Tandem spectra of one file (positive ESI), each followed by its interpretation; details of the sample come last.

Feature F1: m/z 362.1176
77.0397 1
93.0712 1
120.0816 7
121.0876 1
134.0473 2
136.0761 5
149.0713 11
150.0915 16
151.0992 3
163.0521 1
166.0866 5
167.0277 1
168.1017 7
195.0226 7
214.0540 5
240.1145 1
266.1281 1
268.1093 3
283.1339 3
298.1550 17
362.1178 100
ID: [M+H]+ of C17H19N3O4S. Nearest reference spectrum Omeprazole sulfone, COc1ccc2[nH]c(S(=O)(=O)Cc3ncc(C)c(OC)c3C)nc2c1; the fit is partial, so an isomer is as likely. Belongs to Organoheterocyclic compounds > Benzimidazoles. Eluted at 25 s.
Peaks: 362.1178 C17H20N3O4S+ precursor; 298.1550 C17H20N3O2+ (loss of O2S); 214.0540 C9H12NO3S+ (loss of C8H8N2O); 168.1017 C9H14NO2+ (loss of C8H6N2O2S); 166.0866 C9H12NO2+ (loss of C8H8N2O2S); 151.0992 C9H13NO+•; 150.0915 C9H12NO+; 149.0713 C8H9N2O+; 136.0761 C8H10NO+; 134.0473 C7H6N2O+•; 120.0816 C8H10N+; 77.0397 C6H5+

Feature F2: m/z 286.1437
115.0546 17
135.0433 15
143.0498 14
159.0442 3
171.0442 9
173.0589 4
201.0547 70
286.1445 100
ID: Putatively Piperine (C17H19NO3, [M+H]+): C1CCCCN1C(=O)C=CC=Cc1ccc2c(c1)OCO2. Belongs to Alkaloids and derivatives. Eluted at 34 s.
Peaks: 286.1445 C17H20NO3+ precursor; 201.0547 C12H9O3+ (loss of C5H11N); 173.0589 C11H9O2+ (loss of C6H11NO); 171.0442 C11H7O2+ (loss of C6H13NO); 159.0442 C10H7O2+ (loss of C7H13NO); 143.0498 C10H7O+ (loss of C7H13NO2); 135.0433 C8H7O2+ (loss of C9H13NO); 115.0546 C9H7+ (loss of C8H13NO3)

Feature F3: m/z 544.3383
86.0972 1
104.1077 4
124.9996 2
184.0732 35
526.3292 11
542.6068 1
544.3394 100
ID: LPC 20:4, C28H50NO7P, [M+H]+; lysophosphatidylcholine by its class-specific fragments. Eluted at 69 s.
Peaks: 544.3394 C28H51NO7P+ precursor; 526.3292 C28H49NO6P+ (loss of H2O); 184.0732 C5H15NO4P+; 124.9996 C2H6O4P+; 104.1077 C5H14NO+

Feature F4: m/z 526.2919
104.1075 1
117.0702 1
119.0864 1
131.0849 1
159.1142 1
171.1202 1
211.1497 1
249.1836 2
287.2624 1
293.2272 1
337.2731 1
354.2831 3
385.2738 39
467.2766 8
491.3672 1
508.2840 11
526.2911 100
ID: Level 3: LPE 22:6 | C27H44NO7P | [M+H]+. The chain is known only by its carbons and double bonds. Eluted at 74 s.
Peaks: 526.2911 C27H45NO7P+ precursor; 508.2840 C27H43NO6P+ (loss of H2O); 467.2766 C25H42NO5P+•; 385.2738 C25H37O3+ (loss of C2H8NO4P); 249.1836 C16H25O2+

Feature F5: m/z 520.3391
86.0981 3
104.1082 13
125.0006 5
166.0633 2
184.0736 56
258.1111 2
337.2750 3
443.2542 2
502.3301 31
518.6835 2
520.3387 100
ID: Fragments are those of a lysophosphatidylcholine. Mass fits LPC 18:2, C26H50NO7P, as [M+H]+. Eluted at 76 s.
Peaks: 520.3387 C26H51NO7P+ precursor; 502.3301 C26H49NO6P+ (loss of H2O); 337.2750 C21H37O3+ (loss of C5H14NO4P); 184.0736 C5H15NO4P+; 125.0006 C2H6O4P+

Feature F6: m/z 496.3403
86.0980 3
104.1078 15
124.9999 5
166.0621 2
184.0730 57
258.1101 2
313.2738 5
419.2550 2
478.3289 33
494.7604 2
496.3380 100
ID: lysophosphatidylcholine; LPC 16:0; C24H50NO7P; [M+H]+. Eluted at 99 s.
Peaks: 496.3380 C24H51NO7P+ precursor; 478.3289 C24H49NO6P+ (loss of H2O); 419.2550 C21H40O6P+ (loss of C3H11NO); 313.2738 C19H37O3+ (loss of C5H14NO4P); 184.0730 C5H15NO4P+; 124.9999 C2H6O4P+; 104.1078 C5H14NO+

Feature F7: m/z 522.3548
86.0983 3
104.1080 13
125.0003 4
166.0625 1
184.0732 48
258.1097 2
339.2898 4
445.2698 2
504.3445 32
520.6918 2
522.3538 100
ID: lysophosphatidylcholine; LPC 18:1; C26H52NO7P; [M+H]+. Eluted at 104 s.
Peaks: 522.3538 C26H53NO7P+ precursor; 504.3445 C26H51NO6P+ (loss of H2O); 445.2698 C23H42O6P+ (loss of C3H11NO); 339.2898 C21H39O3+ (loss of C5H14NO4P); 258.1097 C8H21NO6P+; 184.0732 C5H15NO4P+; 125.0003 C2H6O4P+; 104.1080 C5H14NO+

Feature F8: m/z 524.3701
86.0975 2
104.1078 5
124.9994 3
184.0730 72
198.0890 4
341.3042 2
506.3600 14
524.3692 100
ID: LPC 18:0, C26H54NO7P, [M+H]+; lysophosphatidylcholine by its class-specific fragments. Eluted at 132 s.
Peaks: 524.3692 C26H55NO7P+ precursor; 506.3600 C26H53NO6P+ (loss of H2O); 198.0890 C6H17NO4P+; 184.0730 C5H15NO4P+; 124.9994 C2H6O4P+; 104.1078 C5H14NO+

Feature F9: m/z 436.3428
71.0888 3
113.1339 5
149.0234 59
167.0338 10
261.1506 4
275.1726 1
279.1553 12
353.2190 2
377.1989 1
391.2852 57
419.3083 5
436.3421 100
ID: Ion C26H46NO4+, likely [M+NH4]+ of C26H42O4; structure open. Class: Benzene and substituted derivatives. Estimated probability 0.94. Eluted at 135 s.
Peaks: 436.3421 C26H46NO4+ precursor; 391.2852 C24H39O4+ (loss of C2H7N); 167.0338 C8H7O4+; 149.0234 C8H5O3+

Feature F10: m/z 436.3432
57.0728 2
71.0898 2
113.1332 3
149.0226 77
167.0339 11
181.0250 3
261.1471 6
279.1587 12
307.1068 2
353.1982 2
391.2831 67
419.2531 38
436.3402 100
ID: Composition C26H46NO4+; not identified further. Class: Benzene and substituted derivatives. Estimated probability 0.97. Eluted at 165 s.
Peaks: 436.3402 C26H46NO4+ precursor; 391.2831 C24H39O4+ (loss of C2H7N); 279.1587 C16H23O4+ (loss of C10H23N); 167.0339 C8H7O4+; 149.0226 C8H5O3+

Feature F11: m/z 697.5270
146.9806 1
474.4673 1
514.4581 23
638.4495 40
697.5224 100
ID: [M+Na]+ of SM 32:1;O2, C37H75N2O6P. Estimated probability 0.97. Eluted at 300 s.
Peaks: 697.5224 C37H75N2NaO6P+ precursor; 638.4495 C34H66NNaO6P+ (loss of C3H9N); 514.4581 C32H61NNaO2+ (loss of C5H14NO4P)

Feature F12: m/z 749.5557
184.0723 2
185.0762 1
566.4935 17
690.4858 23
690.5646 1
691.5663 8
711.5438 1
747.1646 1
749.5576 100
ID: Ion C41H79N2NaO6P+, likely [M+Na]+ of C41H79N2O6P; structure open. Class: Sphingolipids. Estimated probability 0.99. Eluted at 325 s.
Peaks: 749.5576 C41H79N2NaO6P+ precursor; 690.4858 C38H70NNaO6P+ (loss of C3H9N)

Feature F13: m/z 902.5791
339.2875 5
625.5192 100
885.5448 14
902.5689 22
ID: Ion C47H85NO13P+, likely [M+NH4]+ of C47H81O13P; structure open. Class: Glycerophospholipids. Estimated probability 1.00. Eluted at 326 s.
Peaks: 902.5689 C47H85NO13P+ precursor; 885.5448 C47H82O13P+ (loss of NH3); 339.2875 C21H39O3+

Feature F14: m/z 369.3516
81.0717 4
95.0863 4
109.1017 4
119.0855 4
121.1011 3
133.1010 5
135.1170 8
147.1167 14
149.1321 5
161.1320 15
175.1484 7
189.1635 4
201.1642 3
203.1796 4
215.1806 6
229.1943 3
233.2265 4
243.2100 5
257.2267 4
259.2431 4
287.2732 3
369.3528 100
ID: Composition C27H45+; not identified further. Class: Steroids and steroid derivatives. Estimated probability 1.00. Eluted at 355 s.
Peaks: 369.3528 C27H45+ precursor; 287.2732 C21H35+ (loss of C6H10); 259.2431 C19H31+ (loss of C8H14); 257.2267 C19H29+ (loss of C8H16); 243.2100 C18H27+ (loss of C9H18); 233.2265 C17H29+ (loss of C10H16); 229.1943 C17H25+ (loss of C10H20); 215.1806 C16H23+ (loss of C11H22); 203.1796 C15H23+ (loss of C12H22); 201.1642 C15H21+ (loss of C12H24); 189.1635 C14H21+ (loss of C13H24); 175.1484 C13H19+ (loss of C14H26); 161.1320 C12H17+; 149.1321 C11H17+; 147.1167 C11H15+; 135.1170 C10H15+; 133.1010 C10H13+; 121.1011 C9H13+; 119.0855 C9H11+; 109.1017 C8H13+; 95.0863 C7H11+

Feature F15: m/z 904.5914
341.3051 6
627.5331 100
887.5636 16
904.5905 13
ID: Ion C47H87NO13P+, likely [M+NH4]+ of C47H83O13P; structure open. Class: Glycerophospholipids. Estimated probability 0.99. Eluted at 356 s.
Peaks: 904.5905 C47H87NO13P+ precursor; 887.5636 C47H84O13P+ (loss of NH3); 627.5331 C41H71O4+; 341.3051 C21H41O3+

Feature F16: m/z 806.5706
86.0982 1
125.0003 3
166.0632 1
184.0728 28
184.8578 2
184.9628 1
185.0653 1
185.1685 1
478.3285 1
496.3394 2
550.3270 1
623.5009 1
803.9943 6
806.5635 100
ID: Lipid: PC 38:6 (C46H80NO8P, [M+H]+). Eluted at 361 s.
Peaks: 806.5635 C46H81NO8P+ precursor; 184.0728 C5H15NO4P+; 125.0003 C2H6O4P+

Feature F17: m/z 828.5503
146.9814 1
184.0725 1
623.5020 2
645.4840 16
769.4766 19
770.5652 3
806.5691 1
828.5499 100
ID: Ion C46H80NNaO8P+, likely [M+Na]+ of C46H80NO8P; structure open. Class: Glycerophospholipids. Estimated probability 0.92. Eluted at 364 s.
Peaks: 828.5499 C46H80NNaO8P+ precursor; 769.4766 C43H71NaO8P+ (loss of C3H9N)

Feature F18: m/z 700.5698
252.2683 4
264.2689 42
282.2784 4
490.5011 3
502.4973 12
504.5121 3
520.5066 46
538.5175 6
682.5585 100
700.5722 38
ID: HexCer 18:1;O2/16:0, C40H77NO8, [M+H]+; hexosylceramide by its class-specific fragments. Eluted at 368 s.
Peaks: 700.5722 C40H78NO8+ precursor; 682.5585 C40H76NO7+ (loss of H2O); 538.5175 C34H68NO3+ (loss of C6H10O5); 520.5066 C34H66NO2+ (loss of C6H12O6); 502.4973 C34H64NO+ (loss of C6H14O7); 264.2689 C18H34N+

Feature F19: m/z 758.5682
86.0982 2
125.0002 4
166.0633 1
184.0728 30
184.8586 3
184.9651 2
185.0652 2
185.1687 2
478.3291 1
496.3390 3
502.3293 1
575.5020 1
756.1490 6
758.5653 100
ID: PC 34:2, C42H80NO8P, [M+H]+; phosphatidylcholine by its class-specific fragments. Eluted at 368 s.
Peaks: 758.5653 C42H81NO8P+ precursor; 496.3390 C24H51NO7P+; 184.0728 C5H15NO4P+; 125.0002 C2H6O4P+

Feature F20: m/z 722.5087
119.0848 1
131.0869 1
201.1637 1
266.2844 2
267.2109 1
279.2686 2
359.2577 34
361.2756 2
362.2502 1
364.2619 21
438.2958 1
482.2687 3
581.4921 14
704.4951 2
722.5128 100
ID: Ion C41H73NO7P+, likely [M+H]+ of C41H72NO7P; structure open. Class: Glycerophospholipids. Estimated probability 0.99. Eluted at 375 s.
Peaks: 722.5128 C41H73NO7P+ precursor; 581.4921 C39H65O3+ (loss of C2H8NO4P); 482.2687 C25H41NO6P+; 361.2756 C23H37O3+; 359.2577 C23H35O3+; 279.2686 C19H35O+; 266.2844 C18H36N+

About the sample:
Sample origin: Homo sapiens
Clinical group: scleroderma, low risk of PAH
Material: plasma
Treatment: peak exercise
Method: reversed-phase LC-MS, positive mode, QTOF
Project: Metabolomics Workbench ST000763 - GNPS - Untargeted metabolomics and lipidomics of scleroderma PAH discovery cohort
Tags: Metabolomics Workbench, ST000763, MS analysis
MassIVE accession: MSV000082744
